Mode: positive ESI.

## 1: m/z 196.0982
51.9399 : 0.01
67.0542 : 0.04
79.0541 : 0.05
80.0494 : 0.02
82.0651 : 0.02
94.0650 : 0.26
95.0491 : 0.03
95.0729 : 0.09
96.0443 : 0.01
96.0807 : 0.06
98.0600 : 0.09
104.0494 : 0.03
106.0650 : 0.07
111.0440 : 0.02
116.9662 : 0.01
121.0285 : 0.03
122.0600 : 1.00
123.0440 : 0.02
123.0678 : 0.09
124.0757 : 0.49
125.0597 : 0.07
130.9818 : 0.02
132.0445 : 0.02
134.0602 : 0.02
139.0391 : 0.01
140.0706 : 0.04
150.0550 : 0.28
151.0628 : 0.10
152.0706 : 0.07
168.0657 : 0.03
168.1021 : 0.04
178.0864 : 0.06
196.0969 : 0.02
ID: The ion is C10H14NO3+. Estimated probability 0.99. Retention 2.7 min.
Candidates for C10H13NO3 [M+H]+, with the chance of each: 1-ethoxy-6-methyl-1,3-dihydrofuro[3,4-c]pyridin-7-ol, CCOC1OCc2cnc(C)c(O)c21: 10%; not listed: 90%
Annotated peaks: 196.0969 precursor; 178.0864 C10H12NO2+ (loss of H2O); 168.1021 C9H14NO2+ (loss of CO); 152.0706 C8H10NO2+ (loss of C2H4O); 151.0628 C8H9NO2+•; 150.0550 C8H8NO2+ (loss of C2H6O); 140.0706 C7H10NO2+ (loss of C3H4O); 125.0597 C7H9O2+ (loss of C3H5NO); 124.0757 C7H10NO+ (loss of C3H4O2); 122.0600 C7H8NO+ (loss of C3H6O2); 106.0650 C7H8N+ (loss of C3H6O3); 98.0600 C5H8NO+ (loss of C5H6O2); 96.0807 C6H10N+; 94.0650 C6H8N+; 79.0541 C6H7+

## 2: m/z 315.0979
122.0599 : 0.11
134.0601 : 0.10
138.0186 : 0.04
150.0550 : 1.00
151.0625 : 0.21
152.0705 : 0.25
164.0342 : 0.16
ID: Best ion formula, uncertain: C16H15N2O5+. This ion alone may not settle the call. Estimated probability 0.63. Retention 2.8 min.
Annotated peaks: 164.0342 C8H6NO3+; 152.0705 C8H10NO2+; 151.0625 C8H9NO2+•; 150.0550 C8H8NO2+; 138.0186 C6H4NO3+; 134.0601 C8H8NO+; 122.0599 C7H8NO+

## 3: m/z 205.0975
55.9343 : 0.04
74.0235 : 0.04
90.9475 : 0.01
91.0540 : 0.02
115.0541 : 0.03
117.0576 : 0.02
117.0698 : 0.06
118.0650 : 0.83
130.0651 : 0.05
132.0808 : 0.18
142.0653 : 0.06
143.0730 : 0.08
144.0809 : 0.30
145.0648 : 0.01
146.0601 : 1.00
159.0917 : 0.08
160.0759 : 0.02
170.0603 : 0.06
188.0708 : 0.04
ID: Putatively Tryptophan (C11H12N2O2, [M+H]+): NC(Cc1c[nH]c2ccccc12)C(=O)O. Class: Indoles and derivatives. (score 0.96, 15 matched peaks). Retention 2.8 min.
Annotated peaks: 188.0708 C11H10NO2+ (loss of NH3); 170.0603 C11H8NO+ (loss of H2O + NH3); 160.0759 C10H10NO+ (loss of CH3NO); 159.0917 C10H11N2+ tryptophan immonium; 146.0601 C9H8NO+ (loss of C2H5NO); 144.0809 C10H10N+ (loss of CH3NO2); 142.0653 C10H8N+ (loss of CH5NO2); 132.0808 C9H10N+ (loss of C2H3NO2); 130.0651 C9H8N+ indolylmethyl (quinolinium); 118.0650 C8H8N+ (loss of C3H5NO2); 117.0698 C9H9+ (loss of C2H4N2O2); 115.0541 C9H7+ (loss of C2H6N2O2); 91.0540 C7H7+; 74.0235 C2H4NO2+

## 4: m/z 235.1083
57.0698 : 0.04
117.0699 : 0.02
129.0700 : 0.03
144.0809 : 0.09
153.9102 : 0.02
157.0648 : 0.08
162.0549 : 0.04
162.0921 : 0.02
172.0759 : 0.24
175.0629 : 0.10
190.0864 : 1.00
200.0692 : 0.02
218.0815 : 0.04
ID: The ion is C12H15N2O3+. Estimated probability 1.00. Retention 2.9 min.
Annotated peaks: 190.0864 C11H12NO2+ (loss of CH3NO); 175.0629 C10H9NO2+•; 172.0759 C11H10NO+ (loss of CH5NO2); 157.0648 C11H9O+ (loss of CH6N2O2); 144.0809 C10H10N+ (loss of C2H5NO3); 57.0698 C4H9+

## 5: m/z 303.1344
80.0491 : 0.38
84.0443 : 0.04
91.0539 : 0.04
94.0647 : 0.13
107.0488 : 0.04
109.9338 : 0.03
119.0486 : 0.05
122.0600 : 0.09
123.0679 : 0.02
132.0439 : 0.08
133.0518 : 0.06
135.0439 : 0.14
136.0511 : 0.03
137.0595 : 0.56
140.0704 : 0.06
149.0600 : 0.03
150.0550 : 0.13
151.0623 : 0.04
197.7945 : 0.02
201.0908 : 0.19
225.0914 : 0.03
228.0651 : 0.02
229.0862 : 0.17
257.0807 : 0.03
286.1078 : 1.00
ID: The ion is C16H19N2O4+. Estimated probability 0.96. Retention 3.1 min.
Annotated peaks: 286.1078 C16H16NO4+ (loss of NH3); 229.0862 C14H13O3+ (loss of C2H6N2O); 201.0908 C13H13O2+; 150.0550 C8H8NO2+; 140.0704 C7H10NO2+; 137.0595 C8H9O2+; 135.0439 C8H7O2+; 132.0439 C8H6NO+; 122.0600 C7H8NO+; 119.0486 C8H7O+; 94.0647 C6H8N+; 91.0539 C7H7+; 80.0491 C5H6N+

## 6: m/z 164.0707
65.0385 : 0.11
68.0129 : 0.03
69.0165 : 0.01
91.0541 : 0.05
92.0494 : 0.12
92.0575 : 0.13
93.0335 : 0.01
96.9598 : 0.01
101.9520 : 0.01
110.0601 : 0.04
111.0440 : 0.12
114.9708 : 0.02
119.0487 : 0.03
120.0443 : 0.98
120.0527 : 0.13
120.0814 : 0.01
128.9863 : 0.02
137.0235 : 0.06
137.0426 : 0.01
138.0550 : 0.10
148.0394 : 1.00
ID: The ion is C9H10NO2+. Estimated probability 0.95. Retention 3.1 min.
Annotated peaks: 148.0394 C8H6NO2+ (loss of CH4); 138.0550 C7H8NO2+ (loss of C2H2); 120.0443 C7H6NO+ (loss of C2H4O); 111.0440 C6H7O2+ (loss of C3H3N); 110.0601 C6H8NO+ (loss of C3H2O); 92.0494 C6H6N+ (loss of C3H4O2); 91.0541 C7H7+ (loss of C2H3NO2); 65.0385 C5H5+ (loss of C4H5NO2)

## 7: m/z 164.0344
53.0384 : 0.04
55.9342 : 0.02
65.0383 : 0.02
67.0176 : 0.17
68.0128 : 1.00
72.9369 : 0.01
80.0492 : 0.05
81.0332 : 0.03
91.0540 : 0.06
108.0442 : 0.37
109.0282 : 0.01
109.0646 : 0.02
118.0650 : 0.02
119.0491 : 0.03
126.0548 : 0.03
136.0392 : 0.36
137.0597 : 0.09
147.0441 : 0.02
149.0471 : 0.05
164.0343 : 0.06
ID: The ion is C8H6NO3+. Estimated probability 1.00. Retention 3.1 min.
Annotated peaks: 164.0343 precursor; 136.0392 C7H6NO2+ (loss of CO); 108.0442 C6H6NO+ (loss of C2O2); 80.0492 C5H6N+ (loss of C3O3); 68.0128 C3H2NO+ (loss of C5H4O2); 67.0176 C4H3O+ (loss of C4H3NO2)

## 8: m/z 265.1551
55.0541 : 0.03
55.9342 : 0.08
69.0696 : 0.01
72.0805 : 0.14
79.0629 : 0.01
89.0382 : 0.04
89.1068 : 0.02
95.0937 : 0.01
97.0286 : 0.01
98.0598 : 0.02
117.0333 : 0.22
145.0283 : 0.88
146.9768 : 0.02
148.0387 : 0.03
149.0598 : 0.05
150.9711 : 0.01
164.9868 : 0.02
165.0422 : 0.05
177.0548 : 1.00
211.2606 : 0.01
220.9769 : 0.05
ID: [M+H]+, C14H20N2O3, COc1cc(C=CC(=O)NCCCCN)ccc1O, Feruloylputrescine [level 2]. (Phenylpropanoids and polyketides > Cinnamic acids and derivatives). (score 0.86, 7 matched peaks). Retention 3.2 min.
Annotated peaks: 177.0548 C10H9O3+ feruloyl acylium; 149.0598 C9H9O2+; 145.0283 C9H5O2+; 117.0333 C8H5O+; 98.0598 C5H8NO+; 89.1068 C4H13N2+; 89.0382 C7H5+; 72.0805 C4H10N+

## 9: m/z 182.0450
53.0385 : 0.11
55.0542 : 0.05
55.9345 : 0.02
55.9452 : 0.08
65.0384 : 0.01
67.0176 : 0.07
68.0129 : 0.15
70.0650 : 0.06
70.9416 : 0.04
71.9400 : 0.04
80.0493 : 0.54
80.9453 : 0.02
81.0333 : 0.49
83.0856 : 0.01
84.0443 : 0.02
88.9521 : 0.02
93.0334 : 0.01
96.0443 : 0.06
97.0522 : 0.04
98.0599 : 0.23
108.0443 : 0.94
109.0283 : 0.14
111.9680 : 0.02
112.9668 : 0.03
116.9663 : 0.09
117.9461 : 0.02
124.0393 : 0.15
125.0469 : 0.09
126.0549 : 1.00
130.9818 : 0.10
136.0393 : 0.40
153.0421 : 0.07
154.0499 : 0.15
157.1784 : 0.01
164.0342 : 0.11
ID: Ion C8H8NO4+, likely [M+H]+ of C8H7NO4; structure open. Estimated probability 0.83. Retention 3.2 min.
Candidates for C8H7NO4 [M+H]+, with the chance of each: O=C1Nc2ccc(O)cc2OC1O: 23%; not listed: 77%
Annotated peaks: 164.0342 C8H6NO3+ (loss of H2O); 154.0499 C7H8NO3+ (loss of CO); 136.0393 C7H6NO2+ (loss of CH2O2); 126.0549 C6H8NO2+ (loss of C2O2); 124.0393 C6H6NO2+ (loss of C2H2O2); 109.0283 C6H5O2+ (loss of C2H3NO2); 108.0443 C6H6NO+ (loss of C2H2O3); 98.0599 C5H8NO+ (loss of C3O3); 96.0443 C5H6NO+ (loss of C3H2O3); 81.0333 C5H5O+; 80.0493 C5H6N+; 68.0129 C3H2NO+; 67.0176 C4H3O+; 53.0385 C4H5+

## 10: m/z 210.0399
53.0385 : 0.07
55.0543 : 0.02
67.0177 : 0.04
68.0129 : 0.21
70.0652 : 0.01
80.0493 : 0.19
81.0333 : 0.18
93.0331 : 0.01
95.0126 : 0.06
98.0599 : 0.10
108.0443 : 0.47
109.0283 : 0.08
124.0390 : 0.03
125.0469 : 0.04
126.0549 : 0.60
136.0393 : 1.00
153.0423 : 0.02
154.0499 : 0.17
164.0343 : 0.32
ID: Ion C9H8NO5+, likely [M+H]+ of C9H7NO5; structure open. Estimated probability 0.75. Retention 3.2 min.
Annotated peaks: 164.0343 C8H6NO3+ (loss of CH2O2); 154.0499 C7H8NO3+ (loss of C2O2); 136.0393 C7H6NO2+ (loss of C2H2O3); 126.0549 C6H8NO2+ (loss of C3O3); 109.0283 C6H5O2+; 108.0443 C6H6NO+; 95.0126 C5H3O2+; 81.0333 C5H5O+; 80.0493 C5H6N+; 68.0129 C3H2NO+; 53.0385 C4H5+

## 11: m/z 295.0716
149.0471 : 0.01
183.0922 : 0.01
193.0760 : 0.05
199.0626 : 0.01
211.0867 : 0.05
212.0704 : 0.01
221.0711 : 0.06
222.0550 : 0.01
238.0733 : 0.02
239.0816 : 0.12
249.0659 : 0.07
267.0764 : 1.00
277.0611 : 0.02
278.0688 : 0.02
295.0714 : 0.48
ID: Ion C16H11N2O4+, likely [M+H]+ of C16H10N2O4; structure open. Likely class: Indoles and derivatives. Estimated probability 0.72. Retention 3.2 min.
Candidates for C16H10N2O4 [M+H]+, with the chance of each: 3-(5,6-dihydroxy-1H-indol-3-yl)-1H-indole-5,6-dione, O=C1C=c2[nH]cc(-c3c[nH]c4cc(O)c(O)cc34)c2=CC1=O: 13%; 4-(5,6-dihydroxy-1H-indol-2-yl)-1H-indole-5,6-dione, O=C1C=c2[nH]ccc2=C(c2cc3cc(O)c(O)cc3[nH]2)C1=O: 13%; 2-(5,6-dihydroxy-1H-indol-2-yl)-1H-indole-5,6-dione, O=C1C=c2cc(-c3cc4cc(O)c(O)cc4[nH]3)[nH]c2=CC1=O: 12%; 2-(5,6-dihydroxy-1H-indol-7-yl)-1H-indole-5,6-dione, O=C1C=c2cc(-c3c(O)c(O)cc4cc[nH]c34)[nH]c2=CC1=O: 8%; 2-(3,5-dihydroxy-1H-indol-2-yl)-5-hydroxyindol-3-one, O=C1C(c2[nH]c3ccc(O)cc3c2O)=Nc2ccc(O)cc21: 6%; not listed: 48%
Annotated peaks: 295.0714 precursor; 267.0764 C15H11N2O3+ (loss of CO); 249.0659 C15H9N2O2+ (loss of CH2O2); 239.0816 C14H11N2O2+ (loss of C2O2); 221.0711 C14H9N2O+ (loss of C2H2O3); 211.0867 C13H11N2O+ (loss of C3O3); 193.0760 C13H9N2+

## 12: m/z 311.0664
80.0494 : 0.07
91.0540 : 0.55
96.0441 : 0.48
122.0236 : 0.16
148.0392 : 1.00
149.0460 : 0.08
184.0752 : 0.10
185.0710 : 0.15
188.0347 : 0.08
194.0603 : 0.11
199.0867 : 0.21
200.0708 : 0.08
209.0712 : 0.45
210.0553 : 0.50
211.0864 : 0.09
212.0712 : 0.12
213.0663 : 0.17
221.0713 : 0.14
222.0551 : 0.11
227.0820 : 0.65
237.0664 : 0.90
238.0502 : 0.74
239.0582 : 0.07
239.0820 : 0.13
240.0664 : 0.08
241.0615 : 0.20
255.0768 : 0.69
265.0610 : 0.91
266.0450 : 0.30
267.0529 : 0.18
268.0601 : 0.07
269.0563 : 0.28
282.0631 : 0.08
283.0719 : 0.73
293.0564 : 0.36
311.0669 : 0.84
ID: Ion C16H11N2O5+, likely [M+H]+ of C16H10N2O5; structure open. Estimated probability 0.77. Retention 3.2 min.
Annotated peaks: 311.0669 precursor; 293.0564 C16H9N2O4+ (loss of H2O); 283.0719 C15H11N2O4+ (loss of CO); 269.0563 C14H9N2O4+ (loss of C2H2O); 268.0601 C15H10NO4+ (loss of HNCO); 267.0529 C15H9NO4+•; 266.0450 C15H8NO4+ (loss of CH3NO); 265.0610 C15H9N2O3+ (loss of CH2O2); 255.0768 C14H11N2O3+ (loss of C2O2); 239.0820 C14H11N2O2+ (loss of C2O3); 238.0502 C14H8NO3+ (loss of C2H3NO2); 237.0664 C14H9N2O2+ (loss of C2H2O3); 227.0820 C13H11N2O2+ (loss of C3O3); 222.0551 C14H8NO2+ (loss of C2H3NO3); 221.0713 C14H9N2O+ (loss of C2H2O4); 213.0663 C12H9N2O2+ (loss of C4H2O3); 212.0712 C13H10NO2+ (loss of C3HNO3); 211.0864 C13H11N2O+ (loss of C3O4); 210.0553 C13H8NO2+; 209.0712 C13H9N2O+; 194.0603 C13H8NO+; 188.0347 C10H6NO3+; 148.0392 C8H6NO2+; 122.0236 C6H4NO2+

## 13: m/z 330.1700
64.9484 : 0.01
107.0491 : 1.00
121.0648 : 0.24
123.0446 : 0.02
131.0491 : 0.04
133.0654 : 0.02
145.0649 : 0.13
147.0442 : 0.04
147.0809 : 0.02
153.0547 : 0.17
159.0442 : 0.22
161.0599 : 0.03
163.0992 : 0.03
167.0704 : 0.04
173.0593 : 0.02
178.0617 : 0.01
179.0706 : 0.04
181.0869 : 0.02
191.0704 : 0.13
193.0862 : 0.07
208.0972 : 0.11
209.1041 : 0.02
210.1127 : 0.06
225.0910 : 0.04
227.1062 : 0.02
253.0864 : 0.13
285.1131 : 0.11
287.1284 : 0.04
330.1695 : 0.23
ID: The ion is C19H24NO4+. Likely class: Isoquinolines and derivatives. Estimated probability 0.98. Retention 3.3 min.
Annotated peaks: 330.1695 precursor; 253.0864 C16H13O3+ (loss of C3H11NO); 225.0910 C15H13O2+; 210.1127 C11H16NO3+; 208.0972 C11H14NO3+; 193.0862 C11H13O3+; 191.0704 C11H11O3+; 159.0442 C10H7O2+; 153.0547 C8H9O3+; 145.0649 C10H9O+; 131.0491 C9H7O+; 121.0648 C8H9O+; 107.0491 C7H7O+

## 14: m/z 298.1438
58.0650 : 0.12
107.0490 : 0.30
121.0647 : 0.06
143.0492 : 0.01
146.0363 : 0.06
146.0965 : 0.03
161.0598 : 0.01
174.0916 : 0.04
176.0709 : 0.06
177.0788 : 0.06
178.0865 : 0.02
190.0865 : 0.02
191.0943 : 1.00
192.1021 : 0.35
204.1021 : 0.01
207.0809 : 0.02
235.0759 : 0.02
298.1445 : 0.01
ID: Ion C18H20NO3+, likely [M]+ of C18H20NO3; structure open. Estimated probability 0.75. Retention 3.5 min.
Candidates for C18H20NO3 [M]+, with the chance of each: C[N+]1(C)C=Cc2cc(O)c(O)cc2C1Cc1ccc(O)cc1: 50%; not listed: 50%
Annotated peaks: 298.1445 precursor; 192.1021 C11H14NO2+; 191.0943 C11H13NO2+•; 176.0709 C10H10NO2+; 174.0916 C11H12NO+; 121.0647 C8H9O+; 107.0490 C7H7O+; 58.0650 C3H8N+

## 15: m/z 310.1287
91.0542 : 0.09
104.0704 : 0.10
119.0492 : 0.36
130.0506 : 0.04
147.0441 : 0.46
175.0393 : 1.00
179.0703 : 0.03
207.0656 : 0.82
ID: The ion is C15H20NO6+. Likely class: Cinnamic acids and derivatives. Estimated probability 1.00. Retention 3.5 min.
Annotated peaks: 207.0656 C11H11O4+; 175.0393 C10H7O3+; 147.0441 C9H7O2+; 130.0506 C5H8NO3+; 119.0492 C8H7O+; 104.0704 C4H10NO2+; 91.0542 C7H7+

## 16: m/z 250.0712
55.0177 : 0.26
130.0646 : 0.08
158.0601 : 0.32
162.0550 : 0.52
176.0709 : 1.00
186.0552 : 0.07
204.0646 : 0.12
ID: Ion C12H12NO5+, likely [M+H]+ of C12H11NO5; structure open. Estimated probability 0.73. Retention 3.5 min.
Annotated peaks: 204.0646 C11H10NO3+ (loss of CH2O2); 186.0552 C11H8NO2+ (loss of CH2O2 + H2O); 176.0709 C10H10NO2+ (loss of C2H2O3); 162.0550 C9H8NO2+ (loss of C3H4O3); 158.0601 C10H8NO+ (loss of C2H4O4); 130.0646 C9H8N+; 55.0177 C3H3O+

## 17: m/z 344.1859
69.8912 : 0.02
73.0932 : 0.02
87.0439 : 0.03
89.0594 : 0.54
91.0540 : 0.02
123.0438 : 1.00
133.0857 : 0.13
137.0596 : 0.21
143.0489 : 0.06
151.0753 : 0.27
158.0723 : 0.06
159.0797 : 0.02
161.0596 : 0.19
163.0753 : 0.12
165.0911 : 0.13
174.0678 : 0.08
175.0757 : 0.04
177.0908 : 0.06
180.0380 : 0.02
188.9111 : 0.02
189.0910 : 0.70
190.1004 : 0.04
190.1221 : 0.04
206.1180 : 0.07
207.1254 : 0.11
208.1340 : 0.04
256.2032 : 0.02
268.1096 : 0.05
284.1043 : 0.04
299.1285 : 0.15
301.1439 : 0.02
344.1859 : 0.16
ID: The ion is C20H26NO4+. Likely class: Isoquinolines and derivatives. Estimated probability 1.00. Retention 3.5 min.
Annotated peaks: 344.1859 precursor; 299.1285 C18H19O4+ (loss of C2H7N); 207.1254 C12H17NO2+•; 206.1180 C12H16NO2+; 190.1221 C12H16NO+; 189.0910 C12H13O2+; 177.0908 C11H13O2+; 175.0757 C11H11O2+; 165.0911 C10H13O2+; 163.0753 C10H11O2+; 161.0596 C10H9O2+; 151.0753 C9H11O2+; 143.0489 C10H7O+; 137.0596 C8H9O2+; 123.0438 C7H7O2+

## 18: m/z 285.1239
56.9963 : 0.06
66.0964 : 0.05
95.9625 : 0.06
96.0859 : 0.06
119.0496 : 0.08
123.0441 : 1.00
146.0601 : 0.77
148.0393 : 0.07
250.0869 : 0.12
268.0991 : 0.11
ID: The ion is C16H17N2O3+. Estimated probability 0.97. Retention 3.5 min.
Annotated peaks: 250.0869 C16H12NO2+ (loss of H2O + NH3); 148.0393 C8H6NO2+; 146.0601 C9H8NO+; 123.0441 C7H7O2+; 119.0496 C8H7O+; 56.9963 C2HO2+

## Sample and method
Source: Piper
Instrument: Orbitrap ID-X
Study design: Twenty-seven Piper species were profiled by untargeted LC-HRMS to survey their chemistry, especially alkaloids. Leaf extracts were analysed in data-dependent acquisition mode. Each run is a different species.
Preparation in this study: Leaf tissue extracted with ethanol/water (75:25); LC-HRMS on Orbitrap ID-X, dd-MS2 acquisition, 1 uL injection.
Extract: ethanol/water 75:25
Method: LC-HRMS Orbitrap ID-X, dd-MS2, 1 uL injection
Material: leaf
Title: Piper Plants LC-HRMS Screening
Accession: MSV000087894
